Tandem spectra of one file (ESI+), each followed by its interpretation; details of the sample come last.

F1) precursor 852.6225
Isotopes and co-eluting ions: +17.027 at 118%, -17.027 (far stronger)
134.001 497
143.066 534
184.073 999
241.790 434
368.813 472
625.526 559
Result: Unassigned. Retention 11.0 min. CE 30.

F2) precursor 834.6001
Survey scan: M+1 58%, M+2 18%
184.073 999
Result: [M+H]+ of PC 40:6, C48H84NO8P. Estimated probability 0.98. Retention 11.0 min. CE 30.
Fragment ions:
184.073 C5H15NO4P+

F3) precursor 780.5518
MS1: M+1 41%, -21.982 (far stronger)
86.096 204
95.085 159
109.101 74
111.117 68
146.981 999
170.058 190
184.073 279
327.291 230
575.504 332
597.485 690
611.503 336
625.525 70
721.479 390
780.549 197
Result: C42H80NNaO8P+; most likely C42H80NO8P as [M+Na]+. No structure assigned. Likely class: Glycerophospholipids. Estimated probability 0.95. Retention 11.0 min. CE 30.
Fragment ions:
780.549 C42H80NNaO8P+ precursor
611.503 C40H67O4+ (C2H13NNaO4P lost)
575.504 C40H65NO+•
327.291 C23H37N+•
146.981 C2H5NaO4P+
111.117 C8H15+
109.101 C8H13+
95.085 C7H11+
86.096 C5H12N+

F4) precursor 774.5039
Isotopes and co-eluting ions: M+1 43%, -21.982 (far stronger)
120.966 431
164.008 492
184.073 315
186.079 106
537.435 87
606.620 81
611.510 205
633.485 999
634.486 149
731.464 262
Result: Ion formula C42H74NNaO8P+; adduct and structure open. Likely class: Glycerophospholipids. Estimated probability 0.95. Retention 11.0 min. CE 30.
Fragment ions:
164.008 C2H8NNaO4P+

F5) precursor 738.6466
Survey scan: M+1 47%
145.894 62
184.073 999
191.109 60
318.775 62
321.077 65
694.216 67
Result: No annotation. Retention 11.0 min. CE 30.

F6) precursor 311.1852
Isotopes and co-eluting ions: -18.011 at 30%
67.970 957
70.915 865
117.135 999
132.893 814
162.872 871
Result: Unassigned. Retention 11.0 min. CE 30.

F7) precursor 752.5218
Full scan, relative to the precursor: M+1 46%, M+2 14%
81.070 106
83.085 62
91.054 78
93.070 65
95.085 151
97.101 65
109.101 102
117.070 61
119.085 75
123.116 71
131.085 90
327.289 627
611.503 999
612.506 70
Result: [M+H]+ of PE 37:5, C42H74NO8P (rule-based lipid annotation). Retention 11.0 min. CE 30.
Fragment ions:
611.503 C40H67O4+ (C2H8NO4P lost)
327.289 C20H39O3+
131.085 C10H11+
123.116 C9H15+
119.085 C9H11+
117.070 C9H9+
109.101 C8H13+
97.101 C7H13+
95.085 C7H11+
93.070 C7H9+
91.054 C7H7+
83.085 C6H11+
81.070 C6H9+

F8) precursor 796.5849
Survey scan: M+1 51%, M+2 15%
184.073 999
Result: C45H83NO8P+; most likely C45H82NO8P as [M+H]+. No structure assigned. Likely class: Glycerophospholipids. Estimated probability 0.98. Retention 11.0 min. CE 30.
Fragment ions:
184.073 C5H15NO4P+

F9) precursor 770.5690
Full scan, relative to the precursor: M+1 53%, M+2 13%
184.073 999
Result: C43H81NO8P+; most likely C43H80NO8P as [M+H]+. No structure assigned. Likely class: Glycerophospholipids. Estimated probability 0.98. Retention 11.0 min. CE 30.
Fragment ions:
184.073 C5H15NO4P+

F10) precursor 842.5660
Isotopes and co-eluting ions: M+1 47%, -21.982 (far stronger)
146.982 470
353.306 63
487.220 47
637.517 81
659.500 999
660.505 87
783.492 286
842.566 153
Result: C47H82NNaO8P+; most likely C47H82NO8P as [M+Na]+. No structure assigned. Likely class: Glycerophospholipids. Estimated probability 0.97. Retention 11.0 min. CE 30.
Fragment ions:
842.566 C47H82NNaO8P+ precursor
783.492 C44H73NaO8P+ (C3H9N lost)
487.220 C25H37NaO6P+
146.982 C2H5NaO4P+

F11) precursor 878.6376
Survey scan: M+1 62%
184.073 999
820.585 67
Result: Unknown. Retention 11.0 min. CE 30.

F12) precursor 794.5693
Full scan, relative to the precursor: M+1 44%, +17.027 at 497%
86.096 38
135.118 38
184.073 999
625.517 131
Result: Ion formula C45H81NO8P+; adduct and structure open. Likely class: Glycerophospholipids. Estimated probability 1.00. Retention 11.0 min. CE 30.
Fragment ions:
184.073 C5H15NO4P+

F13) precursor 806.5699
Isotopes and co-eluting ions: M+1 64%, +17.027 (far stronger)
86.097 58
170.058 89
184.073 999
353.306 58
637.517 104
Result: Level 3: PC 38:6 | C46H80NO8P | [M+H]+. Retention 11.0 min. CE 30.
Fragment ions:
184.073 C5H15NO4P+
170.058 C4H13NO4P+
86.097 C5H12N+

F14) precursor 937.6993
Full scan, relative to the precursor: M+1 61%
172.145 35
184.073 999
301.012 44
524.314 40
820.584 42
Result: Unknown. Retention 11.0 min. CE 30.

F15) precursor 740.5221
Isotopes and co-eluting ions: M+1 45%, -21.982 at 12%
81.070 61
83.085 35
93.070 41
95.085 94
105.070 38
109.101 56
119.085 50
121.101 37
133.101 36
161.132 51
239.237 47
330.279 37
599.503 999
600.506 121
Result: Fragments are those of a phosphatidylethanolamine. Mass fits PE 36:4, C41H74NO8P, as [M+H]+. Retention 11.0 min. CE 30.
Fragment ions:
599.503 C39H67O4+ (C2H8NO4P lost)
239.237 C16H31O+
161.132 C12H17+
119.085 C9H11+
109.101 C8H13+
95.085 C7H11+
93.070 C7H9+
81.070 C6H9+

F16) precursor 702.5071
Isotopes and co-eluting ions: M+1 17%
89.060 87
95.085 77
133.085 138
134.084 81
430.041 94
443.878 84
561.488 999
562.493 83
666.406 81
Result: phosphatidylethanolamine; PE 33:2; C38H72NO8P; [M+H]+. Retention 11.0 min. CE 30.
Fragment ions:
561.488 C36H65O4+ (C2H8NO4P lost)
95.085 C7H11+

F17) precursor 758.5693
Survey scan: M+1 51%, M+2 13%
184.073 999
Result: PC 34:2, C42H80NO8P, [M+H]+; phosphatidylcholine by its class-specific fragments. Retention 11.0 min. CE 30.
Fragment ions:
184.073 C5H15NO4P+

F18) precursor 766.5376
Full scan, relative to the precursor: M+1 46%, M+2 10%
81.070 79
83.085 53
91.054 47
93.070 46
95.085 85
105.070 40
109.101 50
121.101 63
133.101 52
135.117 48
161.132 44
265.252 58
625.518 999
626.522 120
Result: Fragments are those of a phosphatidylethanolamine. Mass fits PE 38:5, C43H76NO8P, as [M+H]+. Retention 11.0 min. CE 30.
Fragment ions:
625.518 C41H69O4+ (C2H8NO4P lost)
265.252 C18H33O+
161.132 C12H17+
135.117 C10H15+
133.101 C10H13+
121.101 C9H13+
109.101 C8H13+
95.085 C7H11+
93.070 C7H9+
91.054 C7H7+
83.085 C6H11+
81.070 C6H9+

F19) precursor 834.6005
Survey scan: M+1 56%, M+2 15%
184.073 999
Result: [M+H]+ of PC 40:6, C48H84NO8P. Estimated probability 0.98. Retention 11.1 min. CE 30.
Fragment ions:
184.073 C5H15NO4P+

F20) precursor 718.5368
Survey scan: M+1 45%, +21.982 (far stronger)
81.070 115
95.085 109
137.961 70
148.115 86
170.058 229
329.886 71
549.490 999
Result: Ion formula C39H77NO8P+; adduct and structure open. Likely class: Glycerophospholipids. Estimated probability 0.99. Retention 11.1 min. CE 30.
Fragment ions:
549.490 C38H63NO+•
170.058 C4H13NO4P+
95.085 C7H11+
81.070 C6H9+

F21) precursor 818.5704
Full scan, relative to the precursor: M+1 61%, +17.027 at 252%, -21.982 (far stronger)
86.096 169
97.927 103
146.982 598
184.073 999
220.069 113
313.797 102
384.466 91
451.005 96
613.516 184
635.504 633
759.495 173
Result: Ion formula C45H82NNaO8P+; adduct and structure open. Likely class: Glycerophospholipids. Estimated probability 0.97. Retention 11.1 min. CE 30.
Fragment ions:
220.069 C10H13NaO4+•
146.982 C2H5NaO4P+
86.096 C5H12N+

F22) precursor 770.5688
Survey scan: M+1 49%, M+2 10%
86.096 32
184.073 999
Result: C43H81NO8P+; most likely C43H80NO8P as [M+H]+. No structure assigned. Likely class: Glycerophospholipids. Estimated probability 0.98. Retention 11.1 min. CE 30.
Fragment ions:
184.073 C5H15NO4P+

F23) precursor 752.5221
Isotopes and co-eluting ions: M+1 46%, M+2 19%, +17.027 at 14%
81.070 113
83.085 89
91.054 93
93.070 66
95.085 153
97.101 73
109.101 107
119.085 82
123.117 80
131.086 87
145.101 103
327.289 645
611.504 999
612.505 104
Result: phosphatidylethanolamine; PE 37:5; C42H74NO8P; [M+H]+. Retention 11.1 min. CE 30.
Fragment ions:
327.289 C20H39O3+
145.101 C11H13+
131.086 C10H11+
123.117 C9H15+
119.085 C9H11+
109.101 C8H13+
97.101 C7H13+
95.085 C7H11+
93.070 C7H9+
91.054 C7H7+
83.085 C6H11+
81.070 C6H9+

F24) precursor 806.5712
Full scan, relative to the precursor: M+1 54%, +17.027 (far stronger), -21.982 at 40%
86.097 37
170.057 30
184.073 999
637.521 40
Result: phosphatidylcholine; PC 38:6; C46H80NO8P; [M+H]+. Retention 11.1 min. CE 30.
Fragment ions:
184.073 C5H15NO4P+

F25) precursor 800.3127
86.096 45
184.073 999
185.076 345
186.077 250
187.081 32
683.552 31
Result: No confident match or formula. Retention 11.1 min. CE 30.

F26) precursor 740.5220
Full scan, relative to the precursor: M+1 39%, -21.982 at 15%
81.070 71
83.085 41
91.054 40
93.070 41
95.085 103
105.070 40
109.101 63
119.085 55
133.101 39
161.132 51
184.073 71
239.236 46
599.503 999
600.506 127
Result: Ion formula C41H75NO8P+; adduct and structure open. Likely class: Glycerophospholipids. Estimated probability 1.00. Retention 11.1 min. CE 30.
Fragment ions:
599.503 C39H67O4+ (C2H8NO4P lost)
239.236 C16H31O+
184.073 C5H15NO4P+
161.132 C12H17+
119.085 C9H11+
109.101 C8H13+
95.085 C7H11+
93.070 C7H9+
91.054 C7H7+
83.085 C6H11+
81.070 C6H9+

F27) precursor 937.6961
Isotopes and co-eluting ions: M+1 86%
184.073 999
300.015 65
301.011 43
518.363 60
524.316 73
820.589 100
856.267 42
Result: No annotation. Retention 11.1 min. CE 30.

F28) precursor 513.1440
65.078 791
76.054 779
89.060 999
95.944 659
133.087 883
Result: No annotation. Retention 11.1 min. CE 30.

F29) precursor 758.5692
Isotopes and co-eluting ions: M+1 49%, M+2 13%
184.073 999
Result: [M+H]+ of PC 34:2, C42H80NO8P. Estimated probability 0.99. Retention 11.1 min. CE 30.
Fragment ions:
184.073 C5H15NO4P+

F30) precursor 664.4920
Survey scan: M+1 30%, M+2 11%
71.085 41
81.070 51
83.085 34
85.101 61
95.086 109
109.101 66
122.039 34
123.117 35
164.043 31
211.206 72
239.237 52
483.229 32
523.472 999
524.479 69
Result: Level 3: PE 30:0 | C35H70NO8P | [M+H]+. Retention 11.2 min. CE 30.
Fragment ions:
523.472 C33H63O4+ (C2H8NO4P lost)
239.237 C16H31O+
211.206 C14H27O+
109.101 C8H13+
95.086 C7H11+
85.101 C6H13+
81.070 C6H9+
71.085 C5H11+

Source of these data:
Sample origin: Caenorhabditis elegans
Acquired on: Thermo Orbitrap ID-X Tribrid
Study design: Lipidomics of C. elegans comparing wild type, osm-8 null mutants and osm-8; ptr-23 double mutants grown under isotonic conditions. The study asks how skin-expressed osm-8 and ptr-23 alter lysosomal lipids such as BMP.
Time: day 1 adult
Medium: NGM plates with OP50, 51 mM NaCl
Material: whole worms (day 1 adults)
Method: positive mode lipidomics, C18
Genotype: wild type
Dataset: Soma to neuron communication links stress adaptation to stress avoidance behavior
